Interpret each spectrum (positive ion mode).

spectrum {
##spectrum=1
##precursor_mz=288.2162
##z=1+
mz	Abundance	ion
147.1165	100.0	C11H15+
145.1009	86.8	C11H13+
217.1584	50.7	C15H21O+
119.0853	43.4	C9H11+
125.0961	36.8	C8H13O+
235.1693	31.3	C15H23O2+
143.1065	30.9	C8H15O2+
199.1479	29.2	C15H19+
69.0698	26.5	C5H9+
135.0438	26.0	C8H7O2+
107.0854	24.2	C8H11+
123.0435	24.0	C7H7O2+
271.0595	21.0
159.1166	20.4	C12H15+
}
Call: Ion C15H30NO4+, likely [M+NH4]+ of C15H26O4; structure open. Confidence 0.99. Observed at 8.5 min.

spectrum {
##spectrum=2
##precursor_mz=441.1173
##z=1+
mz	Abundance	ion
271.0595	100.0	C15H11O5+
123.0438	64.2	C7H7O2+
147.0438	21.9	C9H7O2+
165.0545	15.2	C9H9O3+
289.0695	10.5	C15H13O6+
139.0385	9.5	C7H7O3+
272.0634	8.6
151.0390	8.4	C8H7O3+
243.0649	8.3	C14H11O4+
179.0333	8.2	C9H7O4+
201.0543	5.6	C12H9O3+
163.0387	5.5	C9H7O3+
273.0393	5.4	C14H9O6+
193.0490	4.6	C10H9O4+
}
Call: Ion C23H21O9+, likely [M+H]+ of C23H20O9; structure open. Class: Flavonoids. Confidence 0.93. Observed at 8.5 min.

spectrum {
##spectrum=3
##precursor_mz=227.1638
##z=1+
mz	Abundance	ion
107.0853	100.0	C8H11+
95.0853	45.1	C7H11+
109.1010	44.9	C8H13+
81.0697	43.7	C6H9+
93.0698	42.8	C7H9+
173.1323	40.3	C13H17+
121.1009	36.5	C9H13+
191.1424	34.3	C13H19O+
163.1475	33.0	C12H19+
79.0541	30.3	C6H7+
97.1010	29.2	C7H13+
135.0803	29.1
133.1006	27.6	C10H13+
149.1320	26.8	C11H17+
}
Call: Ion C13H23O3+, likely [M+H]+ of C13H22O3; structure open. Confidence 0.92. Observed at 8.5 min.

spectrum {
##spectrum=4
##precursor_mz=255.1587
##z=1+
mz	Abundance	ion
95.0853	100.0	C7H11+
91.0540	69.1	C7H7+
105.0696	54.7	C8H9+
131.0853	50.3	C10H11+
81.0697	47.0	C6H9+
109.1011	44.8	C8H13+
117.0696	44.6	C9H9+
93.0697	40.9	C7H9+
67.0541	38.7	C5H7+
129.0697	36.9	C10H9+
79.0542	34.0	C6H7+
145.1010	31.7	C11H13+
119.0856	31.6	C9H11+
115.0541	25.7	C9H7+
}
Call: Ion C14H23O4+, likely [M+H]+ of C14H22O4; structure open. Confidence 0.92. Observed at 8.5 min.

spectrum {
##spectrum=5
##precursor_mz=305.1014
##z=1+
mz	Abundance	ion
139.0386	100.0	C7H7O3+
137.0593	56.5	C8H9O2+
163.0386	37.7	C9H7O3+
111.1169	32.4
69.0698	26.5	C5H9+
147.0438	24.0	C9H7O2+
286.2197	19.8
143.0341	6.7	C6H7O4+
135.0438	6.0	C8H7O2+
171.0988	6.0
287.2225	5.5
164.0469	4.4
151.0386	4.2	C8H7O3+
140.0418	4.1
}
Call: Ion C16H17O6+, likely [M+H]+ of C16H16O6; structure open. Confidence 0.96. Observed at 8.5 min.
Chance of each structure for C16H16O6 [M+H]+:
0.11 Symplocosidin, COc1cc(C2Oc3cc(O)cc(O)c3CC2O)ccc1O
0.11 4'-O-Methylcatechin, COc1ccc(C2Oc3cc(O)cc(O)c3CC2O)cc1O
0.78 none of these

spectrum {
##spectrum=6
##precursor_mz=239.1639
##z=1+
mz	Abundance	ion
105.0334	100.0	C7H5O+
163.0751	83.8
59.0493	43.0	C3H7O+
221.1537	34.7	C14H21O2+
81.0698	30.4	C6H9+
147.1168	25.9	C11H15+
119.0856	23.3	C9H11+
107.0858	11.8	C8H11+
109.1011	11.6	C8H13+
203.1800	11.5
179.1434	10.3	C12H19O+
203.1434	10.2	C14H19O+
133.1011	10.0	C10H13+
121.1009	9.8	C9H13+
}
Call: The ion is C14H23O3+. Confidence 0.99. Observed at 8.6 min.

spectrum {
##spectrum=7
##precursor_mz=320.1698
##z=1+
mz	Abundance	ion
141.0909	100.0	C8H13O2+
123.0802	70.7	C8H11O+
127.0388	57.7	C6H7O3+
95.0854	35.0	C7H11+
267.1218	23.2	C14H19O5+
85.0282	21.4	C4H5O2+
103.0388	19.4	C4H7O3+
99.0437	16.1	C5H7O2+
159.1015	14.2	C8H15O3+
83.0489	6.4	C5H7O+
220.1488	4.9
142.0940	4.5
55.0543	4.5	C4H7+
81.0699	4.3	C6H9+
}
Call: Ion C14H26NO7+, likely [M+NH4]+ of C14H22O7; structure open. Confidence 0.99. Observed at 8.6 min.

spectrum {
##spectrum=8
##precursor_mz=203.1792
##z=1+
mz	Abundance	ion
203.1792	100.0	precursor
147.1167	64.7	C11H15+
119.0854	27.3	C9H11+
133.1011	27.3	C10H13+
105.0698	19.3	C8H9+
95.0855	18.5	C7H11+
161.1326	13.7	C12H17+
107.0855	12.8	C8H11+
109.1011	12.3	C8H13+
81.0699	11.5	C6H9+
121.1011	9.9	C9H13+
157.0495	5.4
175.1479	3.1	C13H19+
115.0388	2.9
}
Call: The ion is C15H23+. Confidence 1.00. Observed at 8.6 min.

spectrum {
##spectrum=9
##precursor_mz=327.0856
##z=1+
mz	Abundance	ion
175.0386	100.0	C10H7O3+
205.0491	27.9	C11H9O4+
177.0543	20.2	C10H9O3+
189.0543	19.6	C11H9O3+
217.0491	18.9	C12H9O4+
327.0843	18.3	precursor
123.0439	15.4	C7H7O2+
147.0438	13.3	C9H7O2+
309.0749	13.1	C18H13O5+
98.9839	9.7
176.0422	5.2
}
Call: The ion is C18H15O6+. Class: Flavonoids. Confidence 1.00. Observed at 8.7 min.

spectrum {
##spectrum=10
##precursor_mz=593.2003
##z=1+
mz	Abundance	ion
137.0595	100.0	C8H9O2+
123.0439	31.3	C7H7O2+
137.0233	16.8	C7H5O3+
287.0545	9.3	C15H11O6+
273.0386	8.3	C14H9O6+
163.0386	7.8	C9H7O3+
147.0436	5.6	C9H7O2+
155.0337	5.1	C7H7O4+
165.0546	4.8	C9H9O3+
167.0336	4.6	C8H7O4+
287.0908	4.3	C16H15O5+
289.0328	3.4
138.0630	3.4
303.0493	3.3
}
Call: The ion is C32H33O11+. Confidence 0.96. Observed at 8.7 min.

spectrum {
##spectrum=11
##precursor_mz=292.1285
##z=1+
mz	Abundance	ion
260.1025	100.0	C13H14N3O3+
139.0387	35.5	C7H7O3+
123.0438	15.1	C7H7O2+
278.1130	10.4	C13H16N3O4+
141.0655	8.9	C6H9N2O2+
147.0441	6.8	C9H7O2+
232.1083	6.7	C12H14N3O2+
261.1060	6.6
190.0859	5.9	C11H12NO2+
157.0835	5.2
140.0421	3.1
}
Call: Ion C14H18N3O4+, likely [M+H]+ of C14H17N3O4; structure open. Confidence 0.81. Observed at 8.7 min.

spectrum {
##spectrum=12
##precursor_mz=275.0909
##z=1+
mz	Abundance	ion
139.0387	100.0	C7H7O3+
107.0489	27.6	C7H7O+
149.0595	22.2	C9H9O2+
191.0701	11.6	C11H11O3+
145.0645	8.0	C10H9O+
203.1800	7.9
193.0334	3.9
140.0425	3.8
}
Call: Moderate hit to Afzelechin, Oc1ccc(C2Oc3cc(O)cc(O)c3CC2O)cc1; C15H14O5 as [M+H]+. The formula is firmer than the structure. (Phenylpropanoids and polyketides / Flavonoids). Observed at 8.7 min.

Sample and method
Organisms in the study include: Aspergillaceae sp., Meruliaceae sp.
Instrument: Q Exactive Plus
Study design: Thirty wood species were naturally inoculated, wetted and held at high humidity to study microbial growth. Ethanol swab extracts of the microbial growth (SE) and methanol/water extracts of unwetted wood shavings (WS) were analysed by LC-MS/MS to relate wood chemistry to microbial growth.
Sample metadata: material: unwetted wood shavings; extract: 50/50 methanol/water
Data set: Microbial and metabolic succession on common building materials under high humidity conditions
Keywords: metabolomics, built environment, wood
MassIVE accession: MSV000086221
